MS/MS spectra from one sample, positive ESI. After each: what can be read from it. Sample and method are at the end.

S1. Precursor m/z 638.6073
{57.0704, 16} <C4H9+>;{74.0970, 100};{209.2058, 6};{217.8294, 14};{217.8551, 52};{231.0477, 5};{303.3280, 12};{609.1595, 6}
Result: Ion formula C40H80NO4+; adduct and structure open. Confidence 0.94. Retention time: 6.7 min.

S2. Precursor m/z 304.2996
{58.0658, 29} <C3H8N+>;{80.0501, 4} <C5H6N+>;{91.0546, 75} <C7H7+>;{100.0704, 2};{100.8584, 2};{187.8872, 3};{212.2372, 35} <C14H30N+>;{304.2996, 100} <C21H38N+ (precursor)>
Result: Benzododecinium, CCCCCCCCCCCC[N+](C)(C)Cc1ccccc1 or a close isomer (C21H38N, [M]+). Likely class: Benzene and substituted derivatives. Confidence 0.97. Retention time: 6.8 min.
Structure candidates for C21H38N [M]+, most likely first: Benzododecinium, CCCCCCCCCCCC[N+](C)(C)Cc1ccccc1, p=0.97; something else, p=0.03

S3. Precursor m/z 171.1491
{55.0549, 9} <C4H7+>;{72.0450, 87} <C3H6NO+>;{83.0859, 24} <C6H11+>;{89.0714, 100} <C3H9N2O+>;{100.1124, 32} <C6H14N+>;{171.1491, 81} <C9H19N2O+ (precursor)>
Result: Ion C9H19N2O+, likely [M+H]+ of C9H18N2O; structure open. Confidence 0.95. Retention time: 6.8 min.
Structure candidates for C9H18N2O [M+H]+, most likely first: 3-Cyclohexyl-1,1-dimethylurea, CN(C)C(=O)NC1CCCCC1, p=0.23; something else, p=0.77

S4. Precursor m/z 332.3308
{58.0658, 39} <C3H8N+>;{91.0547, 97} <C7H7+>;{93.9148, 3};{124.9596, 3};{219.8440, 3};{219.8678, 7};{219.9026, 12};{240.2687, 41} <C16H34N+>;{271.0356, 3};{325.9342, 3};{332.3311, 100} <C23H42N+ (precursor)>
Result: Benzyl-dimethyl-tetradecylammonium, CCCCCCCCCCCCCC[N+](C)(C)Cc1ccccc1 or a close isomer (C23H42N, [M]+). Likely class: Benzene and substituted derivatives. Confidence 0.95. Retention time: 6.7 min.
Structure candidates for C23H42N [M]+, most likely first: Benzyl-dimethyl-tetradecylammonium, CCCCCCCCCCCCCC[N+](C)(C)Cc1ccccc1, p=0.95; something else, p=0.05

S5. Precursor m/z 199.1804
{72.0449, 5} <C3H6NO+>;{74.0970, 100} <C4H12N+>;{100.0761, 29} <C5H10NO+>;{104.0461, 3};{117.1027, 4} <C5H13N2O+>;{177.2296, 3};{199.1798, 24} <C11H23N2O+ (precursor)>
Result: Ion C11H23N2O+, likely [M+H]+ of C11H22N2O; structure open. Likely class: Organic carbonic acids and derivatives. Confidence 0.95. Retention time: 6.8 min.
Structure candidates for C11H22N2O [M+H]+, most likely first: 3-cyclohexyl-1,1-diethylurea, CCN(CC)C(=O)NC1CCCCC1, p=0.20; something else, p=0.80

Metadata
Organisms in the study include: Botrytis cinerea, Bacillus subtilis
Acquired on: Q Exactive HF
Preparation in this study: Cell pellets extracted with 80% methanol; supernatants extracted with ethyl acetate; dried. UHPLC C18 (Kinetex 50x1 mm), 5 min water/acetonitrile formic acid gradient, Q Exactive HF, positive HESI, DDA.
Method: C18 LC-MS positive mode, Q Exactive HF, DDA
Study: Botrytis-Bacillus - Interaction
Keywords: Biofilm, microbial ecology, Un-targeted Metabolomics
